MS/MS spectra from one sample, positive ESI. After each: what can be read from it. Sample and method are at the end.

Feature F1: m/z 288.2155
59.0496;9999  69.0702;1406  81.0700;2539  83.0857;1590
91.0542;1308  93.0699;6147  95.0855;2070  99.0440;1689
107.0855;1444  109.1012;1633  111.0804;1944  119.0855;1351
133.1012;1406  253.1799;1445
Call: C15H30NO4+; most likely C15H26O4 as [M+NH4]+. No structure assigned. Estimated probability 0.99. RT 3.2 min.
Annotated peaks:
m/z 253.1799 C15H25O3+ (H2O + NH3 lost)
m/z 133.1012 C10H13+
m/z 119.0855 C9H11+
m/z 111.0804 C7H11O+
m/z 109.1012 C8H13+
m/z 107.0855 C8H11+
m/z 99.0440 C5H7O2+
m/z 95.0855 C7H11+
m/z 93.0699 C7H9+
m/z 91.0542 C7H7+
m/z 83.0857 C6H11+
m/z 81.0700 C6H9+
m/z 69.0702 C5H9+
m/z 59.0496 C3H7O+

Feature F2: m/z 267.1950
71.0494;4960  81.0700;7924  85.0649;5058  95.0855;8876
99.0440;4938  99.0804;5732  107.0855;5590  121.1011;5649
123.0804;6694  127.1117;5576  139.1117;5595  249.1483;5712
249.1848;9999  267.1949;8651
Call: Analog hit: FA 18:3;O2 | [M+H-H2O]+ | delta -26.0157 | -C2H2. Ion formula C16H27O3+. The link is tentative. RT 3.4 min.
Annotated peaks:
m/z 267.1949 C16H27O3+ precursor
m/z 249.1848 C16H25O2+ (H2O lost)
m/z 107.0855 C8H11+
m/z 99.0804 C6H11O+
m/z 95.0855 C7H11+
m/z 85.0649 C5H9O+
m/z 81.0700 C6H9+
m/z 71.0494 C4H7O+

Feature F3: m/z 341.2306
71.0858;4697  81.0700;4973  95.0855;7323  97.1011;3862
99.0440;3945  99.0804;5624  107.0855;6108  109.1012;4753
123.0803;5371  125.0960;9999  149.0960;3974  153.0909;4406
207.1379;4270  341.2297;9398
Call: The ion is C19H33O5+. Estimated probability 0.98. RT 3.5 min.
Annotated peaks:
m/z 341.2297 C19H33O5+ precursor
m/z 207.1379 C13H19O2+
m/z 153.0909 C9H13O2+
m/z 149.0960 C10H13O+
m/z 109.1012 C8H13+
m/z 107.0855 C8H11+
m/z 99.0804 C6H11O+
m/z 99.0440 C5H7O2+
m/z 97.1011 C7H13+
m/z 95.0855 C7H11+
m/z 81.0700 C6H9+
m/z 71.0858 C5H11+

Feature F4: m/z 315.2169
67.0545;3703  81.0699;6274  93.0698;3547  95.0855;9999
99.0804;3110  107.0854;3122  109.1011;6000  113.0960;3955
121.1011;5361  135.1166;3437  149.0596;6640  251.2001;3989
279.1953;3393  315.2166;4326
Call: C17H31O5+; most likely C17H30O5 as [M+H]+. No structure assigned. Estimated probability 0.82. RT 3.4 min.
Annotated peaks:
m/z 315.2166 C17H31O5+ precursor
m/z 279.1953 C17H27O3+ (2 H2O lost)
m/z 251.2001 C16H27O2+ (CH2O2 + H2O lost)
m/z 149.0596 C9H9O2+
m/z 135.1166 C10H15+
m/z 113.0960 C7H13O+
m/z 109.1011 C8H13+
m/z 107.0854 C8H11+
m/z 99.0804 C6H11O+
m/z 95.0855 C7H11+
m/z 93.0698 C7H9+
m/z 81.0699 C6H9+
m/z 67.0545 C5H7+

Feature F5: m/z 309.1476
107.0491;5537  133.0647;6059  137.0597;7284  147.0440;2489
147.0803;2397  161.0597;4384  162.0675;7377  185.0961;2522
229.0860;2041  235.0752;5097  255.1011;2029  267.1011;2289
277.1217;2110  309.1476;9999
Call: The ion is C20H21O3+. Estimated probability 0.98. RT 3.4 min.
Annotated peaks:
m/z 309.1476 C20H21O3+ precursor
m/z 277.1217 C19H17O2+ (CH4O lost)
m/z 267.1011 C17H15O3+ (C3H6 lost)
m/z 255.1011 C16H15O3+ (C4H6 lost)
m/z 235.0752 C16H11O2+ (C4H10O lost)
m/z 229.0860 C14H13O3+ (C6H8 lost)
m/z 185.0961 C13H13O+
m/z 162.0675 C10H10O2+•
m/z 161.0597 C10H9O2+
m/z 147.0803 C10H11O+
m/z 147.0440 C9H7O2+
m/z 137.0597 C8H9O2+
m/z 133.0647 C9H9O+
m/z 107.0491 C7H7O+

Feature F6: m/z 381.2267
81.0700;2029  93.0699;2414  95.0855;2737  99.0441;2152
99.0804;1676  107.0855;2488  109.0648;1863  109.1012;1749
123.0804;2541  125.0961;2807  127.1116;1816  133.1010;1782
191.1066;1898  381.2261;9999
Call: Best ion formula, uncertain: C21H33O6+. Estimated probability 0.64. RT 3.1 min.
Annotated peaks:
m/z 381.2261 C21H33O6+ precursor
m/z 191.1066 C12H15O2+
m/z 133.1010 C10H13+
m/z 127.1116 C8H15O+
m/z 109.1012 C8H13+
m/z 109.0648 C7H9O+
m/z 107.0855 C8H11+
m/z 99.0804 C6H11O+
m/z 99.0441 C5H7O2+
m/z 95.0855 C7H11+
m/z 93.0699 C7H9+
m/z 81.0700 C6H9+

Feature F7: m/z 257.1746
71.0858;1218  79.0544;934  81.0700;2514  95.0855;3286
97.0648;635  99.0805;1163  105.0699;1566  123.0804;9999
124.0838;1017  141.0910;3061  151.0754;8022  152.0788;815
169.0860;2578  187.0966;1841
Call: C14H25O4+; most likely C14H24O4 as [M+H]+. No structure assigned. Estimated probability 0.95. RT 3.7 min.
Annotated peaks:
m/z 187.0966 C9H15O4+ (C5H10 lost)
m/z 169.0860 C9H13O3+ (C5H12O lost)
m/z 141.0910 C8H13O2+
m/z 105.0699 C8H9+
m/z 99.0805 C6H11O+
m/z 97.0648 C6H9O+
m/z 95.0855 C7H11+
m/z 81.0700 C6H9+
m/z 79.0544 C6H7+
m/z 71.0858 C5H11+

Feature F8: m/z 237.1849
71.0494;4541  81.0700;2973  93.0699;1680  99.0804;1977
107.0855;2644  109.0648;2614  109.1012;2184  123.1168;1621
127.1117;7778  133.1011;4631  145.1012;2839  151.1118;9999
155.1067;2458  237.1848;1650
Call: The ion is C15H25O2+. Estimated probability 1.00. RT 3.4 min.
Annotated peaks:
m/z 237.1848 C15H25O2+ precursor
m/z 155.1067 C9H15O2+ (C6H10 lost)
m/z 151.1118 C10H15O+ (C5H10O lost)
m/z 133.1011 C10H13+
m/z 127.1117 C8H15O+
m/z 123.1168 C9H15+
m/z 109.1012 C8H13+
m/z 109.0648 C7H9O+
m/z 107.0855 C8H11+
m/z 99.0804 C6H11O+
m/z 93.0699 C7H9+
m/z 81.0700 C6H9+
m/z 71.0494 C4H7O+

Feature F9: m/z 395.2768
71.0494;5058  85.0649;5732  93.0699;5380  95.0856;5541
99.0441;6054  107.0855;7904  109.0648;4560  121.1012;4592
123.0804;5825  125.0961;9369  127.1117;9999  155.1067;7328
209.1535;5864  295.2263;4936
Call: The ion is C23H39O5+. Estimated probability 0.98. RT 3.4 min.
Annotated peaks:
m/z 295.2263 C18H31O3+
m/z 209.1535 C13H21O2+
m/z 155.1067 C9H15O2+
m/z 127.1117 C8H15O+
m/z 109.0648 C7H9O+
m/z 107.0855 C8H11+
m/z 99.0441 C5H7O2+
m/z 95.0856 C7H11+
m/z 93.0699 C7H9+
m/z 85.0649 C5H9O+
m/z 71.0494 C4H7O+

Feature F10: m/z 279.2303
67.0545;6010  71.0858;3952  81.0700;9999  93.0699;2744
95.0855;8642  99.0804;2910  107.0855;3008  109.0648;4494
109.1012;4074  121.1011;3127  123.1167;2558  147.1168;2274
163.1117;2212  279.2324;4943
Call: The ion is C18H31O2+. Class: Fatty Acyls. Estimated probability 1.00. RT 3.5 min.
Annotated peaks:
m/z 279.2324 C18H31O2+ precursor
m/z 163.1117 C11H15O+
m/z 147.1168 C11H15+
m/z 123.1167 C9H15+
m/z 109.1012 C8H13+
m/z 109.0648 C7H9O+
m/z 107.0855 C8H11+
m/z 99.0804 C6H11O+
m/z 95.0855 C7H11+
m/z 93.0699 C7H9+
m/z 81.0700 C6H9+
m/z 71.0858 C5H11+
m/z 67.0545 C5H7+

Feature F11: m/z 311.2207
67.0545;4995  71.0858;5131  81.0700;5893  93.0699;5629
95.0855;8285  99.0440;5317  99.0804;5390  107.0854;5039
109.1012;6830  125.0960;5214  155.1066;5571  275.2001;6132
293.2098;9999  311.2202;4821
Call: The ion is C18H31O4+. Estimated probability 1.00. RT 3.4 min.
Annotated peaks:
m/z 311.2202 C18H31O4+ precursor
m/z 293.2098 C18H29O3+ (H2O lost)
m/z 275.2001 C18H27O2+ (2 H2O lost)
m/z 155.1066 C9H15O2+
m/z 109.1012 C8H13+
m/z 107.0854 C8H11+
m/z 99.0804 C6H11O+
m/z 99.0440 C5H7O2+
m/z 95.0855 C7H11+
m/z 93.0699 C7H9+
m/z 81.0700 C6H9+
m/z 71.0858 C5H11+
m/z 67.0545 C5H7+

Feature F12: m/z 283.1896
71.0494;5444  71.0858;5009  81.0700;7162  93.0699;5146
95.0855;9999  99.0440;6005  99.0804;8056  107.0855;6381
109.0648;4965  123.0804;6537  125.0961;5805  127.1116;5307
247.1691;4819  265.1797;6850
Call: The ion is C16H27O4+. Estimated probability 0.99. RT 3.2 min.
Annotated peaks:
m/z 265.1797 C16H25O3+ (H2O lost)
m/z 247.1691 C16H23O2+ (2 H2O lost)
m/z 127.1116 C8H15O+
m/z 109.0648 C7H9O+
m/z 107.0855 C8H11+
m/z 99.0804 C6H11O+
m/z 99.0440 C5H7O2+
m/z 95.0855 C7H11+
m/z 93.0699 C7H9+
m/z 81.0700 C6H9+
m/z 71.0858 C5H11+
m/z 71.0494 C4H7O+

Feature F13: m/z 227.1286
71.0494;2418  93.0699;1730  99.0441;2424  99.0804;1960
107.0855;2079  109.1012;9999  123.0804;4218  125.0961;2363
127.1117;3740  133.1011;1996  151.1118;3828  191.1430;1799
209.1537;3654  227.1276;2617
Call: The ion is C12H19O4+. Estimated probability 0.91. RT 3.7 min.
Annotated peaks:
m/z 227.1276 C12H19O4+ precursor
m/z 151.1118 C10H15O+ (C2H4O3 lost)
m/z 133.1011 C10H13+ (C2H6O4 lost)
m/z 127.1117 C8H15O+
m/z 109.1012 C8H13+
m/z 107.0855 C8H11+
m/z 99.0804 C6H11O+
m/z 99.0441 C5H7O2+
m/z 93.0699 C7H9+
m/z 71.0494 C4H7O+

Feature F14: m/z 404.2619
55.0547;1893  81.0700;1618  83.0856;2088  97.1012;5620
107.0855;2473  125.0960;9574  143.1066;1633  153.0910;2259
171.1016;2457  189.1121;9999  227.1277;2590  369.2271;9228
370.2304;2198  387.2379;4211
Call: C20H38NO7+; most likely C20H34O7 as [M+NH4]+. No structure assigned. Estimated probability 0.96. RT 3.7 min.
Annotated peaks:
m/z 387.2379 C20H35O7+ (NH3 lost)
m/z 369.2271 C20H33O6+ (H2O + NH3 lost)
m/z 227.1277 C12H19O4+
m/z 189.1121 C9H17O4+
m/z 171.1016 C9H15O3+
m/z 153.0910 C9H13O2+
m/z 143.1066 C8H15O2+
m/z 107.0855 C8H11+
m/z 97.1012 C7H13+
m/z 83.0856 C6H11+
m/z 81.0700 C6H9+
m/z 55.0547 C4H7+

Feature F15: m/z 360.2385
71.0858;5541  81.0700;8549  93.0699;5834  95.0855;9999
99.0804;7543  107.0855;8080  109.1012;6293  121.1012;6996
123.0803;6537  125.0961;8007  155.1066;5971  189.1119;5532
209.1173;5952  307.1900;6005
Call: C18H34NO6+; most likely C18H30O6 as [M+NH4]+. No structure assigned. Estimated probability 0.95. RT 3.3 min.
Annotated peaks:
m/z 307.1900 C18H27O4+ (2 H2O + NH3 lost)
m/z 189.1119 C9H17O4+
m/z 155.1066 C9H15O2+
m/z 109.1012 C8H13+
m/z 107.0855 C8H11+
m/z 99.0804 C6H11O+
m/z 95.0855 C7H11+
m/z 93.0699 C7H9+
m/z 81.0700 C6H9+
m/z 71.0858 C5H11+

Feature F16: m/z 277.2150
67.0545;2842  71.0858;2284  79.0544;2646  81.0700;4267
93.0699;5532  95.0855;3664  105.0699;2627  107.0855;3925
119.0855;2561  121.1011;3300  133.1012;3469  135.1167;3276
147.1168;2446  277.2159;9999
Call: The ion is C18H29O2+. Estimated probability 1.00. RT 3.7 min.
Annotated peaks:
m/z 277.2159 C18H29O2+ precursor
m/z 147.1168 C11H15+
m/z 135.1167 C10H15+
m/z 133.1012 C10H13+
m/z 119.0855 C9H11+
m/z 107.0855 C8H11+
m/z 105.0699 C8H9+
m/z 95.0855 C7H11+
m/z 93.0699 C7H9+
m/z 81.0700 C6H9+
m/z 79.0544 C6H7+
m/z 71.0858 C5H11+
m/z 67.0545 C5H7+

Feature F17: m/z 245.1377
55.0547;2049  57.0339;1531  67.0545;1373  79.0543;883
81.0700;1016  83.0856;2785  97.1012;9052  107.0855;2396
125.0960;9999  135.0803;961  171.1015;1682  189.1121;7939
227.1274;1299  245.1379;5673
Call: The ion is C12H21O5+. Estimated probability 1.00. RT 3.8 min.
Annotated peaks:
m/z 245.1379 C12H21O5+ precursor
m/z 227.1274 C12H19O4+ (H2O lost)
m/z 189.1121 C9H17O4+ (C3H4O lost)
m/z 171.1015 C9H15O3+ (C3H6O2 lost)
m/z 107.0855 C8H11+
m/z 97.1012 C7H13+
m/z 83.0856 C6H11+
m/z 81.0700 C6H9+
m/z 79.0543 C6H7+
m/z 67.0545 C5H7+
m/z 57.0339 C3H5O+
m/z 55.0547 C4H7+

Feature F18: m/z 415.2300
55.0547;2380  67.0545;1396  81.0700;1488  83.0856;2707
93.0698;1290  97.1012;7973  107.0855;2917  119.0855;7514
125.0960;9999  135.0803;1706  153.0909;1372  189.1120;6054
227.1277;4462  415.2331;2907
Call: The ion is C21H35O8+. Estimated probability 0.94. RT 3.6 min.
Annotated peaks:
m/z 415.2331 C21H35O8+ precursor
m/z 227.1277 C12H19O4+
m/z 189.1120 C9H17O4+
m/z 153.0909 C9H13O2+
m/z 119.0855 C9H11+
m/z 107.0855 C8H11+
m/z 97.1012 C7H13+
m/z 93.0698 C7H9+
m/z 83.0856 C6H11+
m/z 81.0700 C6H9+
m/z 67.0545 C5H7+
m/z 55.0547 C4H7+

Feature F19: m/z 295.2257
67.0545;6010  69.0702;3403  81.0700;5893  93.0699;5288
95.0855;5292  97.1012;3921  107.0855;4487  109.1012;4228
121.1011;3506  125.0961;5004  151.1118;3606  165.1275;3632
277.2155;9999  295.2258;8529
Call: The ion is C18H31O3+. Estimated probability 1.00. RT 3.6 min.
Annotated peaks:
m/z 295.2258 C18H31O3+ precursor
m/z 277.2155 C18H29O2+ (H2O lost)
m/z 165.1275 C11H17O+
m/z 151.1118 C10H15O+
m/z 109.1012 C8H13+
m/z 107.0855 C8H11+
m/z 97.1012 C7H13+
m/z 95.0855 C7H11+
m/z 93.0699 C7H9+
m/z 81.0700 C6H9+
m/z 69.0702 C5H9+
m/z 67.0545 C5H7+

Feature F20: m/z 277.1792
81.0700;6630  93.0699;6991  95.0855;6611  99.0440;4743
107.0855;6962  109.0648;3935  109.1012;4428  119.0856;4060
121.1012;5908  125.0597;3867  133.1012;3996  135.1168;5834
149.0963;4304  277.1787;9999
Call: The ion is C17H25O3+. Estimated probability 0.99. RT 3.2 min.
Annotated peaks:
m/z 277.1787 C17H25O3+ precursor
m/z 149.0963 C10H13O+
m/z 135.1168 C10H15+
m/z 133.1012 C10H13+
m/z 125.0597 C7H9O2+
m/z 119.0856 C9H11+
m/z 109.1012 C8H13+
m/z 109.0648 C7H9O+
m/z 107.0855 C8H11+
m/z 99.0440 C5H7O2+
m/z 95.0855 C7H11+
m/z 93.0699 C7H9+
m/z 81.0700 C6H9+

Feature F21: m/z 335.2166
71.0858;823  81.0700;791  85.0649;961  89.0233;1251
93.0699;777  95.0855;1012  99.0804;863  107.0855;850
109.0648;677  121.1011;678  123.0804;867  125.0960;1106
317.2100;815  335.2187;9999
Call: C18H32NaO4+; most likely C18H32O4 as [M+Na]+. No structure assigned. Estimated probability 0.96. RT 3.6 min.
Annotated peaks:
m/z 335.2187 C18H32NaO4+ precursor
m/z 317.2100 C18H30NaO3+ (H2O lost)
m/z 109.0648 C7H9O+
m/z 107.0855 C8H11+
m/z 99.0804 C6H11O+
m/z 95.0855 C7H11+
m/z 93.0699 C7H9+
m/z 89.0233 C3H5O3+
m/z 85.0649 C5H9O+
m/z 81.0700 C6H9+
m/z 71.0858 C5H11+

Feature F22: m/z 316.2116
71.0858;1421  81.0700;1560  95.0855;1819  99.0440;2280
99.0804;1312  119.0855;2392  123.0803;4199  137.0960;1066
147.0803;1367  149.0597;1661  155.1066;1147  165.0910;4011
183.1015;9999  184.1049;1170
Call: C16H30NO5+; most likely C16H26O5 as [M+NH4]+. No structure assigned. Estimated probability 0.97. RT 3.4 min.
Annotated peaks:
m/z 183.1015 C10H15O3+
m/z 165.0910 C10H13O2+
m/z 155.1066 C9H15O2+
m/z 149.0597 C9H9O2+
m/z 147.0803 C10H11O+
m/z 137.0960 C9H13O+
m/z 119.0855 C9H11+
m/z 99.0804 C6H11O+
m/z 99.0440 C5H7O2+
m/z 95.0855 C7H11+
m/z 81.0700 C6H9+
m/z 71.0858 C5H11+

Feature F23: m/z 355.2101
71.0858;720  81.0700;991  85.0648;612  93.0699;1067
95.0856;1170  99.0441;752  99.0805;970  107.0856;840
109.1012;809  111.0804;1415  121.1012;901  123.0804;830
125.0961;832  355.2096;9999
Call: Best ion formula, uncertain: C19H31O6+. This ion alone may not settle the call. Estimated probability 0.80. RT 3.6 min.
Annotated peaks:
m/z 355.2096 C19H31O6+ precursor
m/z 111.0804 C7H11O+
m/z 109.1012 C8H13+
m/z 107.0856 C8H11+
m/z 99.0805 C6H11O+
m/z 99.0441 C5H7O2+
m/z 95.0856 C7H11+
m/z 93.0699 C7H9+
m/z 85.0648 C5H9O+
m/z 81.0700 C6H9+
m/z 71.0858 C5H11+

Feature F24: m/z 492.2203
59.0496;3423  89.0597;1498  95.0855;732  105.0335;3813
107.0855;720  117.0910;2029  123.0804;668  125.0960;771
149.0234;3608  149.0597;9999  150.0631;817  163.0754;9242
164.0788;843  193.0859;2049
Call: C25H34NO9+; most likely C25H30O9 as [M+NH4]+. No structure assigned. Class: Benzene and substituted derivatives. Estimated probability 0.95. RT 3.6 min.
Annotated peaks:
m/z 193.0859 C11H13O3+
m/z 163.0754 C10H11O2+
m/z 149.0597 C9H9O2+
m/z 149.0234 C8H5O3+
m/z 117.0910 C6H13O2+
m/z 107.0855 C8H11+
m/z 105.0335 C7H5O+
m/z 95.0855 C7H11+
m/z 89.0597 C4H9O2+
m/z 59.0496 C3H7O+

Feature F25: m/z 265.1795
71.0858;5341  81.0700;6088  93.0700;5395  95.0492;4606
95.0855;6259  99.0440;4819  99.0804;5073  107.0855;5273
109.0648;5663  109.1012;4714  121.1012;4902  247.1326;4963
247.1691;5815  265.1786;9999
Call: The ion is C16H25O3+. Estimated probability 1.00. RT 3.2 min.
Annotated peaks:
m/z 265.1786 C16H25O3+ precursor
m/z 247.1691 C16H23O2+ (H2O lost)
m/z 109.1012 C8H13+
m/z 109.0648 C7H9O+
m/z 107.0855 C8H11+
m/z 99.0804 C6H11O+
m/z 99.0440 C5H7O2+
m/z 95.0855 C7H11+
m/z 95.0492 C6H7O+
m/z 93.0700 C7H9+
m/z 81.0700 C6H9+
m/z 71.0858 C5H11+

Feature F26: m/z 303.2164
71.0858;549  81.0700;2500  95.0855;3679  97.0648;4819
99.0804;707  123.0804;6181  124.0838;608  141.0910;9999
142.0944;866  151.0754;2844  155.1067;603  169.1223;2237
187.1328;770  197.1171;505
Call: C16H31O5+; most likely C16H30O5 as [M+H]+. No structure assigned. Estimated probability 0.91. RT 3.7 min.
Annotated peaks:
m/z 187.1328 C10H19O3+
m/z 169.1223 C10H17O2+
m/z 155.1067 C9H15O2+
m/z 151.0754 C9H11O2+
m/z 141.0910 C8H13O2+
m/z 99.0804 C6H11O+
m/z 97.0648 C6H9O+
m/z 95.0855 C7H11+
m/z 81.0700 C6H9+
m/z 71.0858 C5H11+

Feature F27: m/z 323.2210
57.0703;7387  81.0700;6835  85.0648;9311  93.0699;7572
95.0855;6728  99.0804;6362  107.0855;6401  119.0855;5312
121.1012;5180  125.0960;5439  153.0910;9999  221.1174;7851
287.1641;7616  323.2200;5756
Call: Best ion formula, uncertain: C19H31O4+. Estimated probability 0.56. RT 3.6 min.
Annotated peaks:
m/z 323.2200 C19H31O4+ precursor
m/z 221.1174 C13H17O3+
m/z 153.0910 C9H13O2+
m/z 119.0855 C9H11+
m/z 107.0855 C8H11+
m/z 99.0804 C6H11O+
m/z 95.0855 C7H11+
m/z 93.0699 C7H9+
m/z 85.0648 C5H9O+
m/z 81.0700 C6H9+
m/z 57.0703 C4H9+

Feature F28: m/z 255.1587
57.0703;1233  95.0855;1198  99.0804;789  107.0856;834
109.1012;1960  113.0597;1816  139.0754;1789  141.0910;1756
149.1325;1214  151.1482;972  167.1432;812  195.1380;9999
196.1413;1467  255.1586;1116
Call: The ion is C14H23O4+. Estimated probability 0.99. RT 3.2 min.
Annotated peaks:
m/z 255.1586 C14H23O4+ precursor
m/z 195.1380 C12H19O2+ (C2H4O2 lost)
m/z 167.1432 C11H19O+ (C3H4O3 lost)
m/z 151.1482 C11H19+
m/z 149.1325 C11H17+
m/z 141.0910 C8H13O2+
m/z 139.0754 C8H11O2+
m/z 113.0597 C6H9O2+
m/z 109.1012 C8H13+
m/z 107.0856 C8H11+
m/z 99.0804 C6H11O+
m/z 95.0855 C7H11+
m/z 57.0703 C4H9+

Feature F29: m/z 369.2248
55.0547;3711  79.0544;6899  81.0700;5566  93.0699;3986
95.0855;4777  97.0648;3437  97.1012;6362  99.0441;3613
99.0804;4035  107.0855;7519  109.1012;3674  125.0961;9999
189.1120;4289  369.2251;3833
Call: The ion is C20H33O6+. Estimated probability 1.00. RT 3.6 min.
Annotated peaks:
m/z 369.2251 C20H33O6+ precursor
m/z 189.1120 C9H17O4+
m/z 109.1012 C8H13+
m/z 107.0855 C8H11+
m/z 99.0804 C6H11O+
m/z 99.0441 C5H7O2+
m/z 97.1012 C7H13+
m/z 97.0648 C6H9O+
m/z 95.0855 C7H11+
m/z 93.0699 C7H9+
m/z 81.0700 C6H9+
m/z 79.0544 C6H7+
m/z 55.0547 C4H7+

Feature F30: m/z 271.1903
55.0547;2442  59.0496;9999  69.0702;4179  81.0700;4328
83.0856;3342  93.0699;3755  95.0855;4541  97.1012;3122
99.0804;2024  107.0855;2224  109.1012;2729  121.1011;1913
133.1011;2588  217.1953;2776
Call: C15H27O4+; most likely C15H26O4 as [M+H]+. No structure assigned. Estimated probability 0.91. RT 3.1 min.
Annotated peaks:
m/z 133.1011 C10H13+
m/z 109.1012 C8H13+
m/z 107.0855 C8H11+
m/z 99.0804 C6H11O+
m/z 97.1012 C7H13+
m/z 95.0855 C7H11+
m/z 93.0699 C7H9+
m/z 83.0856 C6H11+
m/z 81.0700 C6H9+
m/z 69.0702 C5H9+
m/z 59.0496 C3H7O+
m/z 55.0547 C4H7+

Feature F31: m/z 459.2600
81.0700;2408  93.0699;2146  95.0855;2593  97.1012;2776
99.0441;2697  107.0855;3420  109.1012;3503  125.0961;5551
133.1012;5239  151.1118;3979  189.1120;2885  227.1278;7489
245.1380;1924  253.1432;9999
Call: The ion is C23H39O9+. Estimated probability 0.96. RT 3.3 min.
Annotated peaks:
m/z 253.1432 C14H21O4+
m/z 245.1380 C12H21O5+
m/z 227.1278 C12H19O4+
m/z 189.1120 C9H17O4+
m/z 151.1118 C10H15O+
m/z 133.1012 C10H13+
m/z 109.1012 C8H13+
m/z 107.0855 C8H11+
m/z 99.0441 C5H7O2+
m/z 97.1012 C7H13+
m/z 95.0855 C7H11+
m/z 93.0699 C7H9+
m/z 81.0700 C6H9+

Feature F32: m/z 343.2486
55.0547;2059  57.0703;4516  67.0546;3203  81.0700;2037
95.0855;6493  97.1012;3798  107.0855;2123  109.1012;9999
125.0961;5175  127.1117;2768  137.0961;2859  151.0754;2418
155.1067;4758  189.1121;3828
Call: The ion is C19H35O5+. Estimated probability 1.00. RT 3.7 min.
Annotated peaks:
m/z 189.1121 C9H17O4+
m/z 155.1067 C9H15O2+
m/z 151.0754 C9H11O2+
m/z 137.0961 C9H13O+
m/z 127.1117 C8H15O+
m/z 109.1012 C8H13+
m/z 107.0855 C8H11+
m/z 97.1012 C7H13+
m/z 95.0855 C7H11+
m/z 81.0700 C6H9+
m/z 67.0546 C5H7+
m/z 57.0703 C4H9+
m/z 55.0547 C4H7+

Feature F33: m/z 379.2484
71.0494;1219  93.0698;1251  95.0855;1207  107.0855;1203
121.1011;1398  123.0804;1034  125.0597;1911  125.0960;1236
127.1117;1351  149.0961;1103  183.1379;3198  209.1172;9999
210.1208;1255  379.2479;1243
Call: The ion is C22H35O5+. Estimated probability 1.00. RT 3.3 min.
Annotated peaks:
m/z 379.2479 C22H35O5+ precursor
m/z 209.1172 C12H17O3+
m/z 183.1379 C11H19O2+
m/z 149.0961 C10H13O+
m/z 127.1117 C8H15O+
m/z 125.0597 C7H9O2+
m/z 107.0855 C8H11+
m/z 95.0855 C7H11+
m/z 93.0698 C7H9+
m/z 71.0494 C4H7O+

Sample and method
Organism: Homo sapiens
Mass spectrometer: Q Exactive
Extract: ethanol-water (9:1)
Time: day 6
Method: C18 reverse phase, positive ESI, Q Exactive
Material: oral cavity swab
